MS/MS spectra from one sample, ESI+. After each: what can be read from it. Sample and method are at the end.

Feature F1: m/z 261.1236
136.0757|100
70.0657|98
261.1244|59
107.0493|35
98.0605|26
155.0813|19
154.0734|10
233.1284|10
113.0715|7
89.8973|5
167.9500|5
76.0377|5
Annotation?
Putatively cyclo(tyrosyl-prolyl) (C14H16N2O3, [M+H]+): Oc1ccc(CC2N=C(O)C3CCCN3C2=O)cc1. RT = 148 s.
Peak assignments: 261.1244 = C14H17N2O3+ (precursor) | 233.1284 = C13H17N2O2+ loss of CO | 155.0813 = C7H11N2O2+ (piece *C1N=C(O)C2CCCN2C1=O) | 154.0734 = C7H10N2O2+• | 136.0757 = C8H10NO+ tyrosine immonium | 113.0715 = C5H9N2O+ loss of C9H8O2 | 107.0493 = C7H7O+ hydroxybenzyl | 98.0605 = C5H8NO+ loss of C9H9NO2 | 70.0657 = C4H8N+ pyrrolinium (proline/pyrrolidine immonium)

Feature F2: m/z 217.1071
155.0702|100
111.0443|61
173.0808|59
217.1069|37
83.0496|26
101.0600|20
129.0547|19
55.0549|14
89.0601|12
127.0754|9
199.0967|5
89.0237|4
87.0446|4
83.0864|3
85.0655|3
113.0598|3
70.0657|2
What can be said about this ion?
The ion is C10H17O5+. RT = 153 s.
Peak assignments: 217.1069 = C10H17O5+ (precursor) | 199.0967 = C10H15O4+ loss of H2O | 173.0808 = C8H13O4+ loss of C2H4O | 155.0702 = C8H11O3+ loss of C2H6O2 | 129.0547 = C6H9O3+ loss of C4H8O2 | 127.0754 = C7H11O2+ loss of C3H6O3 | 111.0443 = C6H7O2+ loss of C4H10O3 | 101.0600 = C5H9O2+ loss of C5H8O3 | 89.0601 = C4H9O2+ loss of C6H8O3 | 83.0496 = C5H7O+ loss of C5H10O4 | 55.0549 = C4H7+ loss of C6H10O5

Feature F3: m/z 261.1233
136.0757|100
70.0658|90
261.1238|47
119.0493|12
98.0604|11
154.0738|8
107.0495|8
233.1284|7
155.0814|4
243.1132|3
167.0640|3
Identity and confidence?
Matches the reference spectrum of cyclo(tyrosyl-prolyl). Formula C14H16N2O3, ion [M+H]+, structure O=C1C(Cc2ccc(O)cc2)N=C(O)C2CCCN12. RT = 153 s.
Peak assignments: 261.1238 = C14H17N2O3+ (precursor) | 233.1284 = C13H17N2O2+ loss of CO | 155.0814 = C7H11N2O2+ (piece *C1N=C(O)C2CCCN2C1=O) | 136.0757 = C8H10NO+ tyrosine immonium | 119.0493 = C8H7O+ loss of C6H10N2O2 | 107.0495 = C7H7O+ hydroxybenzyl | 98.0604 = C5H8NO+ loss of C9H9NO2 | 70.0658 = C4H8N+ pyrrolinium (proline/pyrrolidine immonium)

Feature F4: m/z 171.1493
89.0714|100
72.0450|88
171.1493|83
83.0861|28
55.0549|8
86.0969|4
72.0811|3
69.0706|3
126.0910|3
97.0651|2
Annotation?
C9H19N2O+; most likely C9H18N2O as [M+H]+. No structure assigned. RT = 154 s.
Peak assignments: 171.1493 = C9H19N2O+ (precursor) | 89.0714 = C3H9N2O+ loss of C6H10 | 83.0861 = C6H11+ loss of C3H8N2O | 72.0450 = C3H6NO+ loss of C6H13N | 55.0549 = C4H7+ loss of C5H12N2O
Ranked candidates for C9H18N2O [M+H]+: 3-Cyclohexyl-1,1-dimethylurea, CN(C)C(=O)NC1CCCCC1 (38%) | something else (62%)

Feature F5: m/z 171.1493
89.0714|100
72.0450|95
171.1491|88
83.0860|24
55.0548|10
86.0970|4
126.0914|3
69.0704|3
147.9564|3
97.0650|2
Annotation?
C9H19N2O+; most likely C9H18N2O as [M+H]+. No structure assigned. RT = 161 s.
Peak assignments: 171.1491 = C9H19N2O+ (precursor) | 89.0714 = C3H9N2O+ loss of C6H10 | 83.0860 = C6H11+ loss of C3H8N2O | 72.0450 = C3H6NO+ loss of C6H13N | 55.0548 = C4H7+ loss of C5H12N2O
Ranked candidates for C9H18N2O [M+H]+: 3-Cyclohexyl-1,1-dimethylurea, CN(C)C(=O)NC1CCCCC1 (28%) | something else (72%)

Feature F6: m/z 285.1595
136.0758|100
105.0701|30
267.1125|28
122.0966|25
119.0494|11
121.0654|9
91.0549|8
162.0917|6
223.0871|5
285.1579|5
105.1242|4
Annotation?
C17H21N2O2+; most likely C17H20N2O2 as [M+H]+. No structure assigned. RT = 161 s.
Peak assignments: 285.1579 = C17H21N2O2+ (precursor) | 223.0871 = C14H11N2O+ loss of C3H10O | 162.0917 = C10H12NO+ loss of C7H9NO | 136.0758 = C8H10NO+ loss of C9H11NO | 122.0966 = C8H12N+ loss of C9H9NO2 | 121.0654 = C8H9O+ loss of C9H12N2O | 119.0494 = C8H7O+ loss of C9H14N2O | 105.0701 = C8H9+ loss of C9H12N2O2 | 91.0549 = C7H7+ loss of C10H14N2O2
Ranked candidates for C17H20N2O2 [M+H]+: 2-amino-3-(4-hydroxyphenyl)-N-(2-phenylethyl)propanamide, NC(Cc1ccc(O)cc1)C(=O)NCCc1ccccc1 (in silico) (22%) | something else (78%)

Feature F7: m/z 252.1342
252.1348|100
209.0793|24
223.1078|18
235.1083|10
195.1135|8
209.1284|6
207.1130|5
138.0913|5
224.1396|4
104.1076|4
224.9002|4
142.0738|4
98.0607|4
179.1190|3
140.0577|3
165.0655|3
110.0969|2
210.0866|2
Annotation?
C12H18N3O3+; most likely C12H17N3O3 as [M+H]+. No structure assigned. RT = 163 s.
Peak assignments: 252.1348 = C12H18N3O3+ (precursor) | 235.1083 = C12H15N2O3+ loss of NH3 | 224.1396 = C11H18N3O2+ loss of CO | 223.1078 = C11H15N2O3+ loss of CH3N | 210.0866 = C9H12N3O3+ loss of C3H6 | 209.1284 = C11H17N2O2+ loss of HNCO | 209.0793 = C9H11N3O3+• | 207.1130 = C11H15N2O2+ loss of CH3NO | 195.1135 = C10H15N2O2+ loss of C2H3NO | 179.1190 = C10H15N2O+ loss of C2H3NO2 | 165.0655 = C8H9N2O2+ loss of C4H9NO | 140.0577 = C6H8N2O2+• | 138.0913 = C8H12NO+ loss of C4H6N2O2 | 110.0969 = C7H12N+ loss of C5H6N2O3 | 104.1076 = C5H14NO+ loss of C7H4N2O2 | 98.0607 = C5H8NO+ loss of C7H10N2O2

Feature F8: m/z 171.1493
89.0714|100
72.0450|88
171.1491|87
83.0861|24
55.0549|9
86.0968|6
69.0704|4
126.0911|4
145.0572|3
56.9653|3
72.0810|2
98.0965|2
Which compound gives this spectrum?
C9H19N2O+; most likely C9H18N2O as [M+H]+. No structure assigned. RT = 167 s.
Peak assignments: 171.1491 = C9H19N2O+ (precursor) | 89.0714 = C3H9N2O+ loss of C6H10 | 86.0968 = C5H12N+ loss of C4H7NO | 83.0861 = C6H11+ loss of C3H8N2O | 72.0450 = C3H6NO+ loss of C6H13N | 69.0704 = C5H9+ loss of C4H10N2O | 55.0549 = C4H7+ loss of C5H12N2O
Ranked candidates for C9H18N2O [M+H]+: 3-Cyclohexyl-1,1-dimethylurea, CN(C)C(=O)NC1CCCCC1 (38%) | something else (62%)

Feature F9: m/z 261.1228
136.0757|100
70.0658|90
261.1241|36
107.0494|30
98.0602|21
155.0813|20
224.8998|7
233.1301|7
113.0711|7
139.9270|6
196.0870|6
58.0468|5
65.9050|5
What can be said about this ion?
Level 2: cyclo(tyrosyl-prolyl) | C14H16N2O3 | [M+H]+ | O=C1C(Cc2ccc(O)cc2)N=C(O)C2CCCN12. RT = 168 s.
Peak assignments: 261.1241 = C14H17N2O3+ (precursor) | 155.0813 = C7H11N2O2+ (piece *C1N=C(O)C2CCCN2C1=O) | 136.0757 = C8H10NO+ tyrosine immonium | 113.0711 = C5H9N2O+ loss of C9H8O2 | 107.0494 = C7H7O+ hydroxybenzyl | 98.0602 = C5H8NO+ loss of C9H9NO2 | 70.0658 = C4H8N+ pyrrolinium (proline/pyrrolidine immonium)

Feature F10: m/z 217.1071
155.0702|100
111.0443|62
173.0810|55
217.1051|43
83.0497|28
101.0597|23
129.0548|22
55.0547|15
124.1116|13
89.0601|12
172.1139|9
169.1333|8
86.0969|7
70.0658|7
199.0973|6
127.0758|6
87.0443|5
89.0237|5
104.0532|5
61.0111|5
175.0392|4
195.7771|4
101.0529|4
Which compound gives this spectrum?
The ion is C10H17O5+. RT = 169 s.
Peak assignments: 217.1051 = C10H17O5+ (precursor) | 199.0973 = C10H15O4+ loss of H2O | 173.0810 = C8H13O4+ loss of C2H4O | 155.0702 = C8H11O3+ loss of C2H6O2 | 129.0548 = C6H9O3+ loss of C4H8O2 | 127.0758 = C7H11O2+ loss of C3H6O3 | 111.0443 = C6H7O2+ loss of C4H10O3 | 101.0597 = C5H9O2+ loss of C5H8O3 | 89.0601 = C4H9O2+ loss of C6H8O3 | 89.0237 = C3H5O3+ loss of C7H12O2 | 87.0443 = C4H7O2+ loss of C6H10O3 | 83.0497 = C5H7O+ loss of C5H10O4 | 55.0547 = C4H7+ loss of C6H10O5

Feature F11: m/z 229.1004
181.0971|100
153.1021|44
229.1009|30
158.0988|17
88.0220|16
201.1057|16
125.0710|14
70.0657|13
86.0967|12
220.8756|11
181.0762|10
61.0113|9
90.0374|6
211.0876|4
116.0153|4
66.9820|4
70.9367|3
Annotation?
The ion is C10H17N2O2S+. RT = 171 s.
Peak assignments: 229.1009 = C10H17N2O2S+ (precursor) | 201.1057 = C9H17N2OS+ loss of CO | 181.0971 = C9H13N2O2+ loss of CH4S | 153.1021 = C8H13N2O+ loss of C2H4OS | 125.0710 = C6H9N2O+ loss of C4H8OS | 90.0374 = C3H8NS+ loss of C7H9NO2 | 88.0220 = C3H6NS+ loss of C7H11NO2 | 86.0967 = C5H12N+ loss of C5H5NO2S | 70.0657 = C4H8N+ loss of C6H9NO2S | 61.0113 = C2H5S+ loss of C8H12N2O2

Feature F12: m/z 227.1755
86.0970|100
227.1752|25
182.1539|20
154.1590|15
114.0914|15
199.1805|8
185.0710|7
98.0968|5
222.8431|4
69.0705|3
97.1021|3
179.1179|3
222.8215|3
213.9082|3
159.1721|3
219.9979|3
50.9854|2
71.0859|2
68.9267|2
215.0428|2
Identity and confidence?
C12H23N2O2+; most likely C12H22N2O2 as [M+H]+. No structure assigned. Class: Carboxylic acids and derivatives. RT = 171 s.
Peak assignments: 227.1752 = C12H23N2O2+ (precursor) | 199.1805 = C11H23N2O+ loss of CO | 182.1539 = C11H20NO+ loss of CH3NO | 154.1590 = C10H20N+ loss of C2H3NO2 | 114.0914 = C6H12NO+ loss of C6H11NO | 98.0968 = C6H12N+ loss of C6H11NO2 | 86.0970 = C5H12N+ loss of C7H11NO2
Ranked candidates for C12H22N2O2 [M+H]+: Cyclo(L-leucyl-leucyl), CC(C)CC1NC(=O)C(CC(C)C)NC1=O (51%) | Cyclo-(Leu-Ile), CCC(C)C1N=C(O)C(CC(C)C)N=C1O (4%) | something else (45%)

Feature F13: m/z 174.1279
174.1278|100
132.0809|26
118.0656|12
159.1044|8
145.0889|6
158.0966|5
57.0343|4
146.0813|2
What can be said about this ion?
C12H15N, seen as [M+H]+. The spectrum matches 2,2,4-Trimethyl-1,2-dihydroquinoline, c1ccc2c(c1)NC(C)(C)C=C2C (MSI level 2). RT = 171 s.
Peak assignments: 174.1278 = C12H16N+ (precursor) | 159.1044 = C11H13N+• | 158.0966 = C11H12N+ loss of CH4 | 145.0889 = C10H11N+• | 132.0809 = C9H10N+ loss of C3H6 | 118.0656 = C8H8N+ loss of C4H8

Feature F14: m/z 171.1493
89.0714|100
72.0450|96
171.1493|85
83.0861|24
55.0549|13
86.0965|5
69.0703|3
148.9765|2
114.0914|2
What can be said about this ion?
C9H19N2O+; most likely C9H18N2O as [M+H]+. No structure assigned. RT = 172 s.
Peak assignments: 171.1493 = C9H19N2O+ (precursor) | 89.0714 = C3H9N2O+ loss of C6H10 | 86.0965 = C5H12N+ loss of C4H7NO | 83.0861 = C6H11+ loss of C3H8N2O | 72.0450 = C3H6NO+ loss of C6H13N | 55.0549 = C4H7+ loss of C5H12N2O
Ranked candidates for C9H18N2O [M+H]+: 3-Cyclohexyl-1,1-dimethylurea, CN(C)C(=O)NC1CCCCC1 (28%) | something else (72%)

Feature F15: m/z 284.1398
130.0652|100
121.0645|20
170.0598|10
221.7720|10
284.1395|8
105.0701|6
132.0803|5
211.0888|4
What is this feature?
C16H18N3O2+; most likely C16H17N3O2 as [M+H]+. No structure assigned. RT = 172 s.
Peak assignments: 284.1395 = C16H18N3O2+ (precursor) | 170.0598 = C11H8NO+ loss of C5H10N2O | 132.0803 = C9H10N+ loss of C7H8N2O2 | 130.0652 = C9H8N+ loss of C7H10N2O2 | 121.0645 = C8H9O+ loss of C8H9N3O | 105.0701 = C8H9+ loss of C8H9N3O2
Ranked candidates for C16H17N3O2 [M+H]+: cyclo(L-Trp-L-Pro), O=C1NC(Cc2c[nH]c3ccccc23)C(=O)N2CCCC12 (33%) | something else (67%)

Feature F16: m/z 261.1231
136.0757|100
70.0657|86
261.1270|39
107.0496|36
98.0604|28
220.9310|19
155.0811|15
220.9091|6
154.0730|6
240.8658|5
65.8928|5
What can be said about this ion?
[M+H]+, C14H16N2O3, O=C1C(Cc2ccc(O)cc2)N=C(O)C2CCCN12, cyclo(tyrosyl-prolyl) [level 2]. RT = 173 s.
Peak assignments: 155.0811 = C7H11N2O2+ (piece *C1N=C(O)C2CCCN2C1=O) | 136.0757 = C8H10NO+ tyrosine immonium | 107.0496 = C7H7O+ hydroxybenzyl | 98.0604 = C5H8NO+ loss of C9H9NO2 | 70.0657 = C4H8N+ pyrrolinium (proline/pyrrolidine immonium)

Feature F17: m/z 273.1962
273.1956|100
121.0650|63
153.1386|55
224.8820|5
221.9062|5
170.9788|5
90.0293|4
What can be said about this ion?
The ion is C17H25N2O+. RT = 173 s.
Peak assignments: 273.1956 = C17H25N2O+ (precursor) | 153.1386 = C9H17N2+ loss of C8H8O | 121.0650 = C8H9O+ loss of C9H16N2

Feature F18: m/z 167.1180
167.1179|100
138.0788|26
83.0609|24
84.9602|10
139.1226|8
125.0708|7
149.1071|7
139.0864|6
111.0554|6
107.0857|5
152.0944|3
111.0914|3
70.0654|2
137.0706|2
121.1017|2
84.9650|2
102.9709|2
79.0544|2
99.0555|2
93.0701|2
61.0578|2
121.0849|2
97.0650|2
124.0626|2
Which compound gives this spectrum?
C9H15N2O+; most likely C9H14N2O as [M+H]+. No structure assigned. RT = 174 s.
Peak assignments: 167.1179 = C9H15N2O+ (precursor) | 152.0944 = C8H12N2O+• | 149.1071 = C9H13N2+ loss of H2O | 139.1226 = C8H15N2+ loss of CO | 139.0864 = C7H11N2O+ loss of C2H4 | 138.0788 = C7H10N2O+• | 137.0706 = C7H9N2O+ loss of C2H6 | 125.0708 = C6H9N2O+ loss of C3H6 | 111.0914 = C6H11N2+ loss of C3H4O | 111.0554 = C5H7N2O+ loss of C4H8 | 107.0857 = C8H11+ loss of CH4N2O | 99.0555 = C4H7N2O+ loss of C5H8 | 97.0650 = C6H9O+ loss of C3H6N2 | 93.0701 = C7H9+ loss of C2H6N2O | 83.0609 = C4H7N2+ loss of C5H8O | 79.0544 = C6H7+ loss of C3H8N2O | 70.0654 = C4H8N+ loss of C5H7NO
Ranked candidates for C9H14N2O [M+H]+: CCC(C)c1nccnc1OC (25%) | CCC(C)c1cnc(C)c(O)n1 (in silico) (3%) | CCC(C)c1ncc(C)[nH]c1=O (in silico) (3%) | something else (69%)

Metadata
Source: Escherichia coli
Acquired on: Q Exactive HF
Preparation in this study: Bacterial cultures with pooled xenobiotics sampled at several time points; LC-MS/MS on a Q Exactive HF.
Method: Q Exactive HF
Treatment: control (no xenobiotics)
Time: time point 7
Title: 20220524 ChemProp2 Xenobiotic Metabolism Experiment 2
